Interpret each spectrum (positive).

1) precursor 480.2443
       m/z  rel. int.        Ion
   101.060        100  C5H9O2+
   113.023          4
   115.075         49 C6H11O2+
   139.003          4
   157.013          9  C6H5O5+
   227.128          4 C12H19O4+
   285.134         12 C14H21O6+
   385.186          8 C19H29O8+ (C2H9NO3 lost)
   399.239          6
Interpretation: Ion C21H38NO11+, likely [M+NH4]+ of C21H34O11; structure open. Class: Carboxylic acids and derivatives. Confidence 0.73. Elutes at 9.6 min.

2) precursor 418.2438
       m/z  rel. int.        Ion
    83.049          4   C5H7O+
   101.060         21  C5H9O2+
   111.044         51  C6H7O2+
   129.055         54  C6H9O3+
   147.065         19 C6H11O4+
   183.102         26 C10H15O3+
   201.112        100 C10H17O4+
   255.159          6 C14H23O4+
   311.149          3
   329.160         12
   401.217         28 C20H33O8+ (NH3 lost)
Interpretation: Tentative: (AA-BD)2 cylic (C20H32O8, [M+NH4]+), O=C1CCCCC(=O)OCCCCOC(=O)CCCCC(=O)OCCCCO1, or a close isomer. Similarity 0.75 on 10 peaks. Elutes at 9.6 min.

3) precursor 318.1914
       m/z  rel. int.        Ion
   107.086          9   C8H11+
   113.060         22  C6H9O2+
   121.101         30   C9H13+
   135.080          7  C9H11O+
   149.096         92 C10H13O+
   163.075         11 C10H11O2+
   177.091         95
   181.122         22 C11H17O2+
   191.107         18 C12H15O2+
   195.102          4
   209.117        100 C12H17O3+
   237.112         74 C13H17O4+ (C2H11NO2 lost)
   241.144         39 C13H21O4+ (C2H7NO2 lost)
   269.139         82 C14H21O5+ (CH7NO lost)
   270.279          8
Interpretation: Ion C15H28NO6+, likely [M+NH4]+ of C15H24O6; structure open. Confidence 1.00. Elutes at 9.6 min.

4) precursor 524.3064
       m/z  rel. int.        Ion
    85.065         43   C5H9O+
   109.065          8   C7H9O+
   115.076         12 C6H11O2+
   121.065         14   C8H9O+
   129.018         47  C5H5O4+
   139.003         23
   143.107         43 C8H15O2+
   157.013         67  C6H5O5+
   185.081         25 C9H13O4+
   187.112          8 C13H15O+
   211.060         10 C10H11O5+
   213.076         12 C10H13O5+
   215.107         16 C14H15O2+
   216.115         12 C14H16O2+•
   217.035         19  C8H9O7+
   217.122         11 C14H17O2+
   273.097         10 C12H17O7+
   285.134        100 C14H21O6+
   303.144         14 C14H23O7+
   345.155         26
   355.176         13
   415.198          6
Interpretation: Ion C24H46NO11+, likely [M+NH4]+ of C24H42O11; structure open. Confidence 0.91. Elutes at 9.5 min.

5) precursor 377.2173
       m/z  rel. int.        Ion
   111.008          5  C5H3O3+
   129.018        100  C5H5O4+
   139.003          7
   157.013         14  C6H5O5+
   185.081         52 C9H13O4+
   203.091          3
   259.154          4
   341.197          6 C18H29O6+ (2 H2O lost)
Interpretation: Ion C18H33O8+, likely [M+H]+ of C18H32O8; structure open. Class: Carboxylic acids and derivatives. Confidence 1.00. Elutes at 9.6 min.

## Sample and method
Source given for the study: environmental samples
Mass spectrometer: Q Exactive
Study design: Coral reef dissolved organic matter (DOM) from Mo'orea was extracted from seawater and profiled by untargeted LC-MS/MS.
Material: seawater DOM (PPL extract)
Setting: coral reef, Mo'orea
Method: Q Exactive LC-MS/MS, PPL extract
Dataset: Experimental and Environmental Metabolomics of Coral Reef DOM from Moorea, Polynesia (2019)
